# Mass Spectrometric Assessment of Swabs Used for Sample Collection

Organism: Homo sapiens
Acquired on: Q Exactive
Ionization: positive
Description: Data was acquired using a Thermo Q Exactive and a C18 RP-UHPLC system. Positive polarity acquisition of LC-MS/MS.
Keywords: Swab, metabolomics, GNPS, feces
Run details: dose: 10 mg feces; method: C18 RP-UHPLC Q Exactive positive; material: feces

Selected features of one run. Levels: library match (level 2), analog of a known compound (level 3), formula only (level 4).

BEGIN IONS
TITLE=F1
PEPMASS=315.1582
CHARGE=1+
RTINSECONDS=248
296.1853 5
273.1009 6
177.0908 4 C11H13O2+
159.0806 9 C11H11O+
151.0753 5 C9H11O2+
150.0628 4
149.0598 100 C9H9O2+
147.0804 65 C10H11O+
133.0648 85 C9H9O+
121.0648 50 C8H9O+
109.1013 6 C8H13+
109.0648 6 C7H9O+
107.0491 18 C7H7O+
105.0700 7 C8H9+
105.0335 13 C7H5O+
95.0857 4 C7H11+
93.0697 4
81.0701 4 C6H9+
END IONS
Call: Likely formula C19H22O4 ([M+H]+, ion C19H23O4+). Class: Diarylheptanoids.

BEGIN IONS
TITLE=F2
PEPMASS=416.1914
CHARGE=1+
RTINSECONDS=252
293.1018 4
233.1023 6 C10H17O6+
193.0857 10 C11H13O3+
191.0706 5 C11H11O3+
189.0764 4 C8H13O5+
181.0496 6 C9H9O4+
167.0709 6 C9H11O3+
150.0632 4
149.0598 100 C9H9O2+
145.0496 6 C6H9O4+
126.0914 5
125.0961 5 C8H13O+
105.0335 11 C7H5O+
99.0440 12 C5H7O2+
89.0598 21 C4H9O2+
83.0858 5 C6H11+
81.0700 5 C6H9+
55.0547 4 C4H7+
END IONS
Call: Likely formula C19H26O9 ([M+NH4]+, ion C19H30NO9+).
Possible structures for C19H26O9 [M+NH4]+ (probability): O=C(CCC(=O)OCCOCCOC(=O)c1ccccc1)OCCOCCO (in silico) (11%) | other (89%)

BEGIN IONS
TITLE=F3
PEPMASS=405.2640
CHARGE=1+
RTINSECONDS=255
387.2536 92 C24H35O4+ (H2O lost)
369.2444 37 C24H33O3+ (2 H2O lost)
351.2325 52 C24H31O2+ (3 H2O lost)
341.2475 100 C23H33O2+ (CH2O2 + H2O lost)
339.2318 31 C23H31O2+ (CH6O3 lost)
333.2218 22 C24H29O+ (H8O4 lost)
323.2370 54 C23H31O+ (CH6O4 lost)
305.2261 35 C23H29+
293.2255 38 C22H29+
197.1324 34 C15H17+
159.1166 24 C12H15+
149.0962 58 C10H13O+
147.1171 24 C11H15+
145.1010 52 C11H13+
131.0858 29 C10H11+
107.0854 32 C8H11+
95.0857 30 C7H11+
81.0701 41 C6H9+
END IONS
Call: Likely formula C24H36O5 ([M+H]+, ion C24H37O5+).
Possible structures for C24H36O5 [M+H]+ (probability): 7beta-hydroxy-3,12-dioxo-5beta-cholan-24-oate, CC(CCC(=O)O)C1CCC2C3C(O)CC4CC(=O)CCC4(C)C3CC(=O)C12C (6%) | 3alpha,11-Dihydroxy-12-oxo-5beta-chol-9(11)-en-24-oic Acid, CC(CCC(=O)O)C1CCC2C3CCC4CC(O)CCC4(C)C3=C(O)C(=O)C12C (5%) | 6,7-diketolithocholic acid, CC(CCC(=O)O)C1CCC2C3C(=O)C(=O)C4CC(O)CCC4(C)C3CCC12C (4%) | other (85%)

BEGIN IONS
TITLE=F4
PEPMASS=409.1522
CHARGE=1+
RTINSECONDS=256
377.1267 9 C19H22ClN2O4+ (CH4O lost)
334.0840 5 C17H17ClNO4+ (*C1=C(C(=O)OCC)C(c2ccccc2Cl)C(C(=O)OC)=C(C)N1)
303.0883 3 C16H16ClN2O2+
294.0887 48 C15H17ClNO3+
248.0473 11 C13H11ClNO2+
239.0665 4
238.0630 100 C12H13ClNO2+
230.0808 3 C13H12NO3+
220.0525 31 C12H11ClNO+
213.0783 5 C10H14ClN2O+
208.0606 11 C10H10NO4+
207.0398 3
206.0368 54 C11H9ClNO+
202.0863 7 C12H12NO2+
178.0417 5 C10H9ClN+
170.0601 21 C11H8NO+
165.0100 7 C9H6ClO+
109.1013 3
END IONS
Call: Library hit: amlodipine; C20H25ClN2O5; [M+H]+; CCOC(=O)C1=C(COCCN)NC(C)=C(C(=O)OC)C1c1ccccc1Cl.

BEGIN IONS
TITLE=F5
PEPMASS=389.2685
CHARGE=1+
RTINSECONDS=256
371.2589 85 C24H35O3+ (H2O lost)
353.2482 100 C24H33O2+ (2 H2O lost)
341.2480 67
335.2373 32 C24H31O+ (3 H2O lost)
159.1168 28 C12H15+
157.1012 20 C12H13+
147.1169 20 C11H15+
145.1014 33 C11H13+
133.1010 24 C10H13+
121.1014 22 C9H13+
119.0855 21 C9H11+
107.0855 35 C8H11+
105.0700 24 C8H9+
99.0438 25
95.0856 24 C7H11+
93.0699 26 C7H9+
85.0650 27 C5H9O+
81.0701 31 C6H9+
END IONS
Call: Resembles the [M+H]+ spectrum of Alfaxalone (CC(=O)C1CCC2C3CCC4CC(O)CCC4(C)C3C(=O)CC12C, m/z 333.2424); the precursor differs by +C3H4O. 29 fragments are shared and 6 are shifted. Formula C24H36O4, [M+H]+. The link is tentative.

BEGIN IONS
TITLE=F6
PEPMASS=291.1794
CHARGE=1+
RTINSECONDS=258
255.1591 3
217.1073 4 C10H17O5+ (C4H10O lost)
174.0843 3
173.0810 100 C8H13O4+
163.1330 36 C8H19O3+
157.0861 5 C8H13O3+
155.0704 36 C8H11O3+
145.1223 14 C8H17O2+
129.0547 9 C6H9O3+
111.0441 28 C6H7O2+
107.0703 21 C4H11O3+
101.0961 11 C6H13O+
101.0598 16 C5H9O2+
89.0598 48 C4H9O2+
83.0857 4
83.0493 8 C5H7O+
57.0704 10 C4H9+
55.0547 11 C4H7+
END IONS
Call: Likely formula C14H26O6 ([M+H]+, ion C14H27O6+).
Possible structures for C14H26O6 [M+H]+ (probability): 6-[2-(2-butoxyethoxy)ethoxy]-6-oxohexanoic acid, CCCCOCCOCCOC(=O)CCCCC(=O)O (46%) | other (54%)

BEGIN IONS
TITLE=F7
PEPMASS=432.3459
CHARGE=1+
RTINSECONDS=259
432.3474 100 precursor
415.3398 12
414.3369 96 C27H44NO2+ (H2O lost)
397.2235 4
396.3285 4
228.1311 4
227.1280 7
189.1118 5
162.1278 14 C11H16N+
146.0270 11
140.1069 9 C8H14NO+
125.0962 8 C8H13O+
123.0805 9 C8H11O+
112.0757 14 C6H10NO+
107.0856 4 C8H11+
97.1012 6 C7H13+
95.0855 5 C7H11+
81.0701 6 C6H9+
END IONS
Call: Composition C27H46NO3+; not identified further.

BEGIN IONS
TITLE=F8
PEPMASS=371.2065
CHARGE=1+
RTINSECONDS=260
371.2052 36 precursor
189.1128 32 C9H17O4+
165.0913 21 C10H13O2+
133.1011 22 C10H13+
125.0961 48 C8H13O+
119.0854 32 C9H11+
111.0804 22 C7H11O+
109.1011 36 C8H13+
107.0854 40 C8H11+
99.0803 30 C6H11O+
97.1015 32 C7H13+
95.0856 81 C7H11+
93.0698 38 C7H9+
83.0856 48 C6H11+
81.0701 100 C6H9+
79.0545 28 C6H7+
67.0545 30 C5H7+
55.0547 25 C4H7+
END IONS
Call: Composition C19H31O7+; not identified further. This ion alone may not settle the call.

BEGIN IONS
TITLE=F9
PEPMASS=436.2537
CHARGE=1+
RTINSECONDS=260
401.2169 64 C20H33O8+ (H2O + NH3 lost)
383.2068 24 C20H31O7+ (2 H2O + NH3 lost)
245.1382 95 C12H21O5+
231.1227 100 C11H19O5+
227.1279 89 C12H19O4+
213.1121 75 C11H17O4+
189.1122 66 C9H17O4+
175.0966 65 C8H15O4+
171.1015 12 C9H15O3+
157.0860 22 C8H13O3+
144.0445 43
129.0910 8 C7H13O2+
125.0945 51
111.0787 30
107.0839 12
97.0995 29
83.0841 41
55.0535 8 C4H7+
END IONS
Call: Composition C20H38NO9+; not identified further. Class: Glycerolipids.

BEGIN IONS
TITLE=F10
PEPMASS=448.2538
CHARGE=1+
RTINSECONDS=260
413.2173 68 C21H33O8+ (H2O + NH3 lost)
245.1383 54 C12H21O5+
243.1225 43 C12H19O5+
227.1279 100 C12H19O4+
189.1121 41 C9H17O4+
187.0966 20 C9H15O4+
180.1019 24 C10H14NO2+
169.0864 14 C9H13O3+
151.0753 19 C9H11O2+
141.0911 19 C8H13O2+
125.0961 39 C8H13O+
123.0805 58 C8H11O+
107.0855 12 C8H11+
105.0697 10 C8H9+
97.1012 25 C7H13+
95.0855 20 C7H11+
83.0856 15 C6H11+
81.0700 22 C6H9+
END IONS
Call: Composition C21H38NO9+; not identified further.

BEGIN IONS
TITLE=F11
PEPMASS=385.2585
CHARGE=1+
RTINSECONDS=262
385.2602 31 precursor
293.2100 51 C18H29O3+ (C3H8O3 lost)
229.1428 58 C12H21O4+
173.1174 62 C9H17O3+
155.1067 34 C9H15O2+
139.1115 34 C9H15O+
125.0961 33 C8H13O+
109.1012 100 C8H13+
107.0855 45 C8H11+
99.0806 40 C6H11O+
95.0855 61 C7H11+
93.0699 47 C7H9+
83.0856 45 C6H11+
81.0700 56 C6H9+
71.0858 40 C5H11+
69.0702 31 C5H9+
67.0546 62 C5H7+
55.0547 31 C4H7+
END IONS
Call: Composition C21H37O6+; not identified further.

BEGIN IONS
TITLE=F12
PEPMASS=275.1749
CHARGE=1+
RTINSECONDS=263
275.1751 2 precursor
151.0946 4
150.0914 100 C9H12NO+
122.0964 32 C8H12N+
81.0699 2
END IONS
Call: Composition C16H23N2O2+; not identified further.

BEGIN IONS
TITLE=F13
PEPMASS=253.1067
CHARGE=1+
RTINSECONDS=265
235.1697 4
217.1227 3
150.0629 4
149.0598 100 C9H9O2+
137.1327 3
135.0803 4
133.1013 3
121.1012 3
119.0855 3
109.1011 4
107.0852 6 C8H11+
105.0335 23 C7H5O+
97.0650 3
95.0855 6 C7H11+
93.0700 4
87.0441 40 C4H7O2+
81.0701 5 C6H9+
69.0703 3
END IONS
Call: Likely formula C13H16O5 ([M+H]+, ion C13H17O5+). Class: Benzene and substituted derivatives.
Possible structures for C13H16O5 [M+H]+ (probability): 2-(2-acetyloxyethoxy)ethyl benzoate, CC(=O)OCCOCCOC(=O)c1ccccc1 (in silico) (17%) | 2-hydroxyethyl 2-(2-phenyl-1,3-dioxolan-2-yl)acetate, O=C(CC1(c2ccccc2)OCCO1)OCCO (5%) | other (78%)

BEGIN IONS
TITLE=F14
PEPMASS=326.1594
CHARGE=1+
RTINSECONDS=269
150.0632 4
149.0598 100 C9H9O2+
143.0703 30 C7H11O3+
105.0335 7 C7H5O+
99.0441 14 C5H7O2+
71.0494 2
END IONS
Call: Likely formula C16H20O6 ([M+NH4]+, ion C16H24NO6+). Class: Benzene and substituted derivatives.
Possible structures for C16H20O6 [M+NH4]+ (probability): CC(=O)CCC(=O)OCCOCCOC(=O)c1ccccc1 (in silico) (20%) | other (80%)

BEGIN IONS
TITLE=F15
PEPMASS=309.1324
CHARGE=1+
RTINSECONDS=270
291.1947 20
273.1850 14
193.1223 8 C12H17O2+
149.0598 100 C9H9O2+
145.1014 7 C11H13+
143.0703 31 C7H11O3+
125.0959 8 C8H13O+
123.0806 9 C8H11O+
121.1013 7 C9H13+
119.0857 8 C9H11+
109.1012 8 C8H13+
107.0856 12 C8H11+
105.0335 13 C7H5O+
99.0440 27 C5H7O2+
95.0854 10 C7H11+
93.0698 9 C7H9+
81.0700 12 C6H9+
71.0494 11 C4H7O+
END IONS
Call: Likely formula C16H20O6 ([M+H]+, ion C16H21O6+). Class: Benzene and substituted derivatives.
Possible structures for C16H20O6 [M+H]+ (probability): CC(=O)CCC(=O)OCCOCCOC(=O)c1ccccc1 (in silico) (21%) | other (79%)

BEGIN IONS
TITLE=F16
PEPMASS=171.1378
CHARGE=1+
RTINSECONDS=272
148.9769 30
148.0183 5
130.9664 14
125.9610 8
125.0961 48 C8H13O+ (C2H6O lost)
107.0856 16 C8H11+ (C2H8O2 lost)
98.1045 6
97.1012 100 C7H13+ (C3H6O2 lost)
89.0709 19
88.9525 22
83.0856 50 C6H11+ (C4H8O2 lost)
81.0699 12 C6H9+ (C4H10O2 lost)
79.0545 12 C6H7+ (C4H12O2 lost)
72.0447 15
69.0701 15 C5H9+
69.0338 10 C4H5O+
67.0545 11 C5H7+
55.0547 65 C4H7+
END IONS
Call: Composition C10H19O2+; not identified further. Possibly formed in the source.

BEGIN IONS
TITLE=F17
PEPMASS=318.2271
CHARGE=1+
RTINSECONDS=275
283.1902 16 C16H27O4+ (H2O + NH3 lost)
265.1796 37 C16H25O3+ (2 H2O + NH3 lost)
247.1700 11 C16H23O2+ (H9NO3 lost)
237.1850 100 C15H25O2+ (CH7NO3 lost)
219.1746 42 C15H23O+ (CH9NO4 lost)
201.1637 54 C15H21+
153.0911 13 C9H13O2+
145.1014 12 C11H13+
139.0753 24 C8H11O2+
137.0965 15 C9H13O+
135.1168 22 C10H15+
123.1167 15 C9H15+
121.1011 23 C9H13+
119.0853 16 C9H11+
109.1012 39 C8H13+
95.0855 47 C7H11+
81.0700 48 C6H9+
67.0546 23 C5H7+
END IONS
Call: Likely formula C16H28O5 ([M+NH4]+, ion C16H32NO5+).

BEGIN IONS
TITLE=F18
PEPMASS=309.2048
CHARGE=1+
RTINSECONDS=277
309.2038 79 precursor
291.1951 100 C18H27O3+ (H2O lost)
273.1849 49
193.1222 55 C12H17O2+
145.1013 28 C11H13+
137.0959 34 C9H13O+
133.1008 28 C10H13+
125.0959 31
123.0807 36 C8H11O+
121.1010 33 C9H13+
107.0856 38 C8H11+
99.0804 33 C6H11O+
95.0856 44 C7H11+
95.0493 27 C6H7O+
93.0700 43 C7H9+
91.0544 27 C7H7+
81.0701 43 C6H9+
67.0545 29 C5H7+
END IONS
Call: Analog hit: FA 18:3;O | [M+H]+ | delta +13.9793 | +O -H2. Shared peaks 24, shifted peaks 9. Ion C18H29O4+, neutral C18H28O4. The scaffold is a hypothesis.

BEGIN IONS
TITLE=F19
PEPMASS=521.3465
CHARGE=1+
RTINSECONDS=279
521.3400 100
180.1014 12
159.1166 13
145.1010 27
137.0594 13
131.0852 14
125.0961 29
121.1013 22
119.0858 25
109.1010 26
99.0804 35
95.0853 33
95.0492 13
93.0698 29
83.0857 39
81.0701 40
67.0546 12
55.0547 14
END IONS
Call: No confident match or formula.

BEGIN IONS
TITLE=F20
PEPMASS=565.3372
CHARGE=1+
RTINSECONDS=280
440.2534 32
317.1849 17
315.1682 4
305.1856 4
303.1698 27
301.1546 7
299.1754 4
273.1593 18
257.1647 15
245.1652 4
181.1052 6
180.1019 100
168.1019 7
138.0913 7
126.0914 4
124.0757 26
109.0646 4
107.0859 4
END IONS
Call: Not annotated.

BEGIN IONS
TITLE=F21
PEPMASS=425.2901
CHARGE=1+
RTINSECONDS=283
301.1537 36
147.1167 36 C11H15+
145.1016 46 C11H13+
133.1013 61 C10H13+
121.1012 36 C9H13+
119.0854 49 C9H11+
109.1013 73 C8H13+
107.0856 49 C8H11+
101.0598 67 C5H9O2+
99.0806 39 C6H11O+
99.0441 40 C5H7O2+
95.0856 81 C7H11+
93.0701 51 C7H9+
85.0649 48 C5H9O+
81.0701 100 C6H9+
69.0702 39 C5H9+
67.0546 43 C5H7+
55.0548 38 C4H7+
END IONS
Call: Likely formula C24H40O6 ([M+H]+, ion C24H41O6+).

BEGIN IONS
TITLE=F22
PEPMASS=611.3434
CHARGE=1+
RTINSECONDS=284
611.3387 10 precursor
486.2596 69 C26H36N3O6+
468.2489 54 C26H34N3O5+
426.2402 9
361.1769 46 C19H25N2O5+
344.1706 6
343.1656 100 C19H23N2O4+
303.1694 23 C17H23N2O3+
301.1548 10 C17H21N2O3+
180.1020 52 C10H14NO2+
168.1022 10 C9H14NO2+
166.0858 9 C9H12NO2+
150.0916 17 C9H12NO+
135.0801 6 C9H11O+
126.0912 35 C7H12NO+
107.0857 6 C8H11+
83.0857 30 C6H11+
55.0547 8 C4H7+
END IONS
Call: Likely formula C33H46N4O7 ([M+H]+, ion C33H47N4O7+). Class: Tetrapyrroles and derivatives.

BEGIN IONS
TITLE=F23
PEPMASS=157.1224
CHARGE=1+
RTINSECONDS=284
157.1223 24 precursor
139.1117 40 C9H15O+ (H2O lost)
125.0026 31
121.1013 22 C9H13+ (2 H2O lost)
115.9640 24
102.0915 14
97.1012 39 C7H13+ (C2H4O2 lost)
97.0649 28 C6H9O+ (C3H8O lost)
97.0077 14
95.0855 32 C7H11+ (C2H6O2 lost)
93.0699 45 C7H9+ (C2H8O2 lost)
83.0493 48 C5H7O+ (C4H10O lost)
81.0700 23 C6H9+ (C3H8O2 lost)
79.0544 23 C6H7+ (C3H10O2 lost)
69.0702 100 C5H9+ (C4H8O2 lost)
67.0546 17 C5H7+ (C4H10O2 lost)
56.9653 23
55.0547 45 C4H7+
END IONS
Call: Composition C9H17O2+; not identified further.

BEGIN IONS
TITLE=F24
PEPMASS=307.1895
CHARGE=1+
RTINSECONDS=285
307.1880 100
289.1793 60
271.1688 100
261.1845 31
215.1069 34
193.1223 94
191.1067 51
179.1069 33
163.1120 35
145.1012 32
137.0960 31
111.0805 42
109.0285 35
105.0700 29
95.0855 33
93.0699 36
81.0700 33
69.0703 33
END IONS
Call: Not annotated.

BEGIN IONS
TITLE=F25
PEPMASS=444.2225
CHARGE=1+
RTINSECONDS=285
351.1444 5 C18H23O7+ (C3H11NO2 lost)
293.1017 3
193.0860 10 C11H13O3+
163.0755 7 C10H11O2+
159.0654 20 C7H11O4+
150.0631 3
149.0599 100 C9H9O2+
145.0496 9 C6H9O4+
117.0910 5 C6H13O2+
113.0597 2
105.0335 12 C7H5O+
101.0234 6 C4H5O3+
95.0856 3
89.0598 2
81.0701 3
59.0496 20 C3H7O+
END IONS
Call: Likely formula C21H30O9 ([M+NH4]+, ion C21H34NO9+). Class: Benzene and substituted derivatives.

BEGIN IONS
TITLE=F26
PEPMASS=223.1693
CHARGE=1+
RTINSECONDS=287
223.1684 39 precursor
200.9724 56
187.1487 47 C14H19+ (2 H2O lost)
177.9563 38
163.1480 35 C12H19+ (C2H4O2 lost)
159.9692 81
155.9748 77
147.1170 45 C11H15+ (C3H8O2 lost)
141.9588 57
131.9742 35
121.1012 65 C9H13+
113.9637 78
109.1012 54 C8H13+
107.0854 73 C8H11+
95.0855 100 C7H11+
93.0700 54 C7H9+
81.0699 84 C6H9+
67.0546 39 C5H7+
END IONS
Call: Composition C14H23O2+; not identified further.

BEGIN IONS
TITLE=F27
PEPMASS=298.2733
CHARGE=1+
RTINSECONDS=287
298.2733 76 precursor
263.2364 23 C18H31O+ (H2O + NH3 lost)
245.2260 32 C18H29+ (2 H2O + NH3 lost)
147.1169 31 C11H15+
133.1012 34 C10H13+
121.1012 28 C9H13+
119.0856 28 C9H11+
111.1168 37 C8H15+
109.1012 37 C8H13+
107.0856 27 C8H11+
97.1012 89 C7H13+
95.0856 65 C7H11+
83.0857 93 C6H11+
81.0700 52 C6H9+
69.0702 100 C5H9+
67.0546 26 C5H7+
57.0704 28 C4H9+
55.0547 32 C4H7+
END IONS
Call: Composition C18H36NO2+; not identified further.

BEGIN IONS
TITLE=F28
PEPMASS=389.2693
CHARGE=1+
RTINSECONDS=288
371.2589 63 C24H35O3+ (H2O lost)
353.2480 100 C24H33O2+ (2 H2O lost)
335.2368 28 C24H31O+ (3 H2O lost)
245.1534 23
227.1436 14 C16H19O+
203.0333 15
147.1172 24 C11H15+
145.1012 24 C11H13+
135.0807 15 C9H11O+
133.1013 15 C10H13+
125.0963 20 C8H13O+
123.0804 14 C8H11O+
121.1011 18 C9H13+
109.1011 18 C8H13+
107.0855 20 C8H11+
95.0856 20 C7H11+
93.0698 18 C7H9+
81.0700 21 C6H9+
END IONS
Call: Level 3: related to the [M+H]+ ion of Alfaxalone, CC(=O)C1CCC2C3CCC4CC(O)CCC4(C)C3C(=O)CC12C, with +C3H4O (+56.0262 Da). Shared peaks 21, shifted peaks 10. That gives C24H36O4 ([M+H]+). The scaffold is a hypothesis.

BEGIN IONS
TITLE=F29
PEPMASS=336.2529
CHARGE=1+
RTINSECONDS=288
336.2533 100 precursor
318.2422 10 C20H32NO2+ (H2O lost)
317.2111 9
290.2112 21 C18H28NO2+ (C2H6O lost)
229.1433 10
210.1130 17 C11H16NO3+
169.1587 9 C11H21O+
149.0957 8 C10H13O+
133.1011 9 C10H13+
125.0960 9 C8H13O+
121.1008 10 C9H13+
109.1009 14 C8H13+
107.0857 19 C8H11+
105.0698 9 C8H9+
95.0855 26 C7H11+
93.0698 13 C7H9+
81.0700 14 C6H9+
69.0702 11 C5H9+
END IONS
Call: Composition C20H34NO3+; not identified further.
